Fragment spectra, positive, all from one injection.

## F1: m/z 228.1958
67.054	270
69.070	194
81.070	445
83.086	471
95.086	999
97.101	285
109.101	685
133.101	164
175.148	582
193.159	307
Ion formula C13H26NO2+; adduct and structure open. It comes off at 650 s.
Annotated peaks: 193.159 = C13H21O+ loss of H2O + NH3 | 175.148 = C13H19+ loss of 2 H2O + NH3 | 133.101 = C10H13+ loss of C3H13NO2 | 109.101 = C8H13+ | 97.101 = C7H13+ | 95.086 = C7H11+ | 83.086 = C6H11+ | 81.070 = C6H9+ | 69.070 = C5H9+ | 67.054 = C5H7+

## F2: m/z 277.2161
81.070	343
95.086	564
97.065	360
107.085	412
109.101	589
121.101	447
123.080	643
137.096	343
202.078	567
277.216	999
Ion formula C18H29O2+; adduct and structure open. It comes off at 651 s.
Annotated peaks: 277.216 = C18H29O2+ (precursor) | 137.096 = C9H13O+ | 109.101 = C8H13+ | 107.085 = C8H11+ | 97.065 = C6H9O+ | 95.086 = C7H11+ | 81.070 = C6H9+

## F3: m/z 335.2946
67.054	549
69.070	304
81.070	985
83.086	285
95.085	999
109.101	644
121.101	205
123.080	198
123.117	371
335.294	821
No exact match. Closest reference: FA 20:2;O ([M+H-H2O]+ 307.2632), shifted by +28.0313 (+C2H4). 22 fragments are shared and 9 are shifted. Ion formula C22H39O2+. Likely change: C2H4 more (chain two carbons longer, or two methyls). The link is tentative. It comes off at 652 s.
Annotated peaks: 335.294 = C22H39O2+ (precursor) | 123.117 = C9H15+ | 109.101 = C8H13+ | 95.085 = C7H11+ | 83.086 = C6H11+ | 81.070 = C6H9+ | 69.070 = C5H9+ | 67.054 = C5H7+

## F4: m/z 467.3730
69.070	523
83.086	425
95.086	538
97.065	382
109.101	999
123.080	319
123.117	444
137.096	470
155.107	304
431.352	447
Best ion formula, uncertain: C28H51O5+. It comes off at 653 s.
Annotated peaks: 431.352 = C28H47O3+ loss of 2 H2O | 155.107 = C9H15O2+ | 137.096 = C9H13O+ | 123.117 = C9H15+ | 109.101 = C8H13+ | 97.065 = C6H9O+ | 95.086 = C7H11+ | 83.086 = C6H11+ | 69.070 = C5H9+

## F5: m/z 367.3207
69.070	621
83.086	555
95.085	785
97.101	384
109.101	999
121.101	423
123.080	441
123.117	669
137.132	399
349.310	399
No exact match. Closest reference: FA 22:1 ([M+H]+ 339.3258), shifted by +27.9949 (+CO). 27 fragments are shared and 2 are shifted. Likely C23H42O3, observed as [M+H]+. The scaffold is a hypothesis. It comes off at 653 s.
Annotated peaks: 349.310 = C23H41O2+ loss of H2O | 137.132 = C10H17+ | 123.117 = C9H15+ | 109.101 = C8H13+ | 97.101 = C7H13+ | 95.085 = C7H11+ | 83.086 = C6H11+ | 69.070 = C5H9+

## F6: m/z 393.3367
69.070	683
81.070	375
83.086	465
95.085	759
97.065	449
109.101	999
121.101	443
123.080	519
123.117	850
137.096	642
Best ion formula, uncertain: C25H45O3+. It comes off at 656 s.
Annotated peaks: 137.096 = C9H13O+ | 123.117 = C9H15+ | 109.101 = C8H13+ | 97.065 = C6H9O+ | 95.085 = C7H11+ | 83.086 = C6H11+ | 81.070 = C6H9+ | 69.070 = C5H9+

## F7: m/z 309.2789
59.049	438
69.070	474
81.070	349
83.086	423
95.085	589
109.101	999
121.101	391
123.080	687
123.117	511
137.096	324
Ion C20H37O2+, likely [M+H]+ of C20H36O2; structure open. It comes off at 660 s.
Annotated peaks: 137.096 = C9H13O+ | 123.117 = C9H15+ | 109.101 = C8H13+ | 95.085 = C7H11+ | 83.086 = C6H11+ | 81.070 = C6H9+ | 69.070 = C5H9+ | 59.049 = C3H7O+

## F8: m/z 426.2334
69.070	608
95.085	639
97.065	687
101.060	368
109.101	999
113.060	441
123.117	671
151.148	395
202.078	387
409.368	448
Ion formula C18H36NO10+; adduct and structure open. This ion alone may not settle the call. It comes off at 661 s.
Annotated peaks: 151.148 = C11H19+ | 123.117 = C9H15+ | 113.060 = C6H9O2+ | 109.101 = C8H13+ | 101.060 = C5H9O2+ | 97.065 = C6H9O+ | 95.085 = C7H11+ | 69.070 = C5H9+

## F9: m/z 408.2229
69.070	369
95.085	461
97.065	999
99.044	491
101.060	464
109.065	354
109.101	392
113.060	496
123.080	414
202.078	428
Ion C18H34NO9+, likely [M+NH4]+ of C18H30O9; structure open. It comes off at 663 s.
Annotated peaks: 113.060 = C6H9O2+ | 109.101 = C8H13+ | 109.065 = C7H9O+ | 101.060 = C5H9O2+ | 99.044 = C5H7O2+ | 97.065 = C6H9O+ | 95.085 = C7H11+ | 69.070 = C5H9+

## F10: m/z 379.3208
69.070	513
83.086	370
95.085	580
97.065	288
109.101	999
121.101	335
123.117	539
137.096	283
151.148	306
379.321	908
Level 3: related to the [M+H]+ ion of tCFA15, CC1=C(CCCCCCCCCCCCCCCO)C(C)(C)CCC1=O, with +O -H2 (+13.9793 Da). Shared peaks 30, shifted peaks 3. Ion C24H43O3+, neutral C24H42O3. Treat the relationship as a lead only. It comes off at 664 s.
Annotated peaks: 379.321 = C24H43O3+ (precursor) | 137.096 = C9H13O+ | 123.117 = C9H15+ | 109.101 = C8H13+ | 97.065 = C6H9O+ | 95.085 = C7H11+ | 83.086 = C6H11+ | 69.070 = C5H9+

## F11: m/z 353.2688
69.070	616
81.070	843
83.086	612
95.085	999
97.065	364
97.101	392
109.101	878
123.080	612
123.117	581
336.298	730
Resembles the [M+H-H2O]+ spectrum of MG 16:1 (m/z 311.2581); the precursor differs by +C2H2O. (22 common, 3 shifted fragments) That gives C21H37O4+. Treat the relationship as a lead only. It comes off at 667 s.
Annotated peaks: 123.117 = C9H15+ | 109.101 = C8H13+ | 97.101 = C7H13+ | 97.065 = C6H9O+ | 95.085 = C7H11+ | 83.086 = C6H11+ | 81.070 = C6H9+ | 69.070 = C5H9+

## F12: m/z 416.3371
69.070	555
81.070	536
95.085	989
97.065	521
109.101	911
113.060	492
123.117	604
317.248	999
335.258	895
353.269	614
Ion C23H46NO5+, likely [M+NH4]+ of C23H42O5; structure open. It comes off at 668 s.
Annotated peaks: 353.269 = C21H37O4+ loss of C2H9NO | 335.258 = C21H35O3+ loss of C2H11NO2 | 317.248 = C21H33O2+ loss of C2H13NO3 | 123.117 = C9H15+ | 113.060 = C6H9O2+ | 109.101 = C8H13+ | 97.065 = C6H9O+ | 95.085 = C7H11+ | 81.070 = C6H9+ | 69.070 = C5H9+
Ranked candidates for C23H42O5 [M+NH4]+: CCCCCCCCCCCCCCCC1(OC)C=CC(CC(=O)OC)OO1: 0.34 | not listed: 0.66

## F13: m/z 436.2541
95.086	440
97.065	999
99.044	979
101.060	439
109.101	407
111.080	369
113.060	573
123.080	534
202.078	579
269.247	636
Ion C20H38NO9+, likely [M+NH4]+ of C20H34O9; structure open. It comes off at 668 s.
Annotated peaks: 269.247 = C17H33O2+ | 113.060 = C6H9O2+ | 111.080 = C7H11O+ | 109.101 = C8H13+ | 101.060 = C5H9O2+ | 99.044 = C5H7O2+ | 97.065 = C6H9O+ | 95.086 = C7H11+

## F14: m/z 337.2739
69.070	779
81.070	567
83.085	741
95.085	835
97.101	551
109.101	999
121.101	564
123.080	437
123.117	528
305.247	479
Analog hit: FA 18:1;O methyl ester | [M+H-H2O]+ | delta +42.0106 | +C2H2O. (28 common, 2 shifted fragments) That gives C21H37O3+. Treat the relationship as a lead only. It comes off at 669 s.
Annotated peaks: 305.247 = C20H33O2+ loss of CH4O | 123.117 = C9H15+ | 109.101 = C8H13+ | 97.101 = C7H13+ | 95.085 = C7H11+ | 83.085 = C6H11+ | 81.070 = C6H9+ | 69.070 = C5H9+

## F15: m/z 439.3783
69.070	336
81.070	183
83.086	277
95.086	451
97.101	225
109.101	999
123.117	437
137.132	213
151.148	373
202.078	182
Ion C27H51O4+, likely [M+H]+ of C27H50O4; structure open. It comes off at 670 s.
Annotated peaks: 151.148 = C11H19+ | 137.132 = C10H17+ | 123.117 = C9H15+ | 109.101 = C8H13+ | 97.101 = C7H13+ | 95.086 = C7H11+ | 83.086 = C6H11+ | 81.070 = C6H9+ | 69.070 = C5H9+

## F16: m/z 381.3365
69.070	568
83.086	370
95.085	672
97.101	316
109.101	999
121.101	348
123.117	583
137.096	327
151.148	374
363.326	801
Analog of FA 22:1; mass difference +42.0106, +C2H2O. (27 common, 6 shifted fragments) Likely C24H44O3, observed as [M+H]+. The scaffold is a hypothesis. It comes off at 671 s.
Annotated peaks: 363.326 = C24H43O2+ loss of H2O | 151.148 = C11H19+ | 137.096 = C9H13O+ | 123.117 = C9H15+ | 109.101 = C8H13+ | 97.101 = C7H13+ | 95.085 = C7H11+ | 83.086 = C6H11+ | 69.070 = C5H9+

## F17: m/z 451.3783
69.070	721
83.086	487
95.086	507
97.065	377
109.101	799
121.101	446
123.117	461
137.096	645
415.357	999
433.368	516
Best ion formula, uncertain: C28H51O4+. It comes off at 675 s.
Annotated peaks: 433.368 = C28H49O3+ loss of H2O | 415.357 = C28H47O2+ loss of 2 H2O | 137.096 = C9H13O+ | 123.117 = C9H15+ | 109.101 = C8H13+ | 97.065 = C6H9O+ | 95.086 = C7H11+ | 83.086 = C6H11+ | 69.070 = C5H9+

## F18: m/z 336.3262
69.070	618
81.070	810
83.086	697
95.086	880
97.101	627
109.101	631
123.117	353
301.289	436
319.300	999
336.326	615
Ion formula C22H42NO+; adduct and structure open. It comes off at 675 s.
Annotated peaks: 336.326 = C22H42NO+ (precursor) | 319.300 = C22H39O+ loss of NH3 | 301.289 = C22H37+ loss of H2O + NH3 | 123.117 = C9H15+ | 109.101 = C8H13+ | 97.101 = C7H13+ | 95.086 = C7H11+ | 83.086 = C6H11+ | 81.070 = C6H9+ | 69.070 = C5H9+

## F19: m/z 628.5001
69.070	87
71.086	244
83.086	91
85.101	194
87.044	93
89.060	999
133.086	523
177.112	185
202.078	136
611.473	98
Ion formula C32H70NO10+; adduct and structure open. Class: Organooxygen compounds. It comes off at 676 s.
Annotated peaks: 611.473 = C32H67O10+ loss of NH3 | 177.112 = C8H17O4+ | 133.086 = C6H13O3+ | 89.060 = C4H9O2+ | 87.044 = C4H7O2+ | 85.101 = C6H13+ | 83.086 = C6H11+ | 71.086 = C5H11+ | 69.070 = C5H9+

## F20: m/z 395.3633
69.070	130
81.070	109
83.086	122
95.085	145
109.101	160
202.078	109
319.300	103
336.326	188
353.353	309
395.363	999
Best ion formula, uncertain: C24H47N2O2+. It comes off at 677 s.
Annotated peaks: 395.363 = C24H47N2O2+ (precursor) | 353.353 = C22H45N2O+ loss of C2H2O | 336.326 = C22H42NO+ loss of C2H5NO | 319.300 = C22H39O+ loss of C2H8N2O | 109.101 = C8H13+ | 95.085 = C7H11+ | 83.086 = C6H11+ | 81.070 = C6H9+ | 69.070 = C5H9+

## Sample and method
MS platform: Orbitrap Exploris 120
Preparation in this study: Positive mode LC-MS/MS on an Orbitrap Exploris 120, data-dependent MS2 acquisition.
Material: algal extract mixed with marine dissolved organic matter
Method: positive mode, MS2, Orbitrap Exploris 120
Study: DOM Interlab LCMS Study - Lab 19
Keywords: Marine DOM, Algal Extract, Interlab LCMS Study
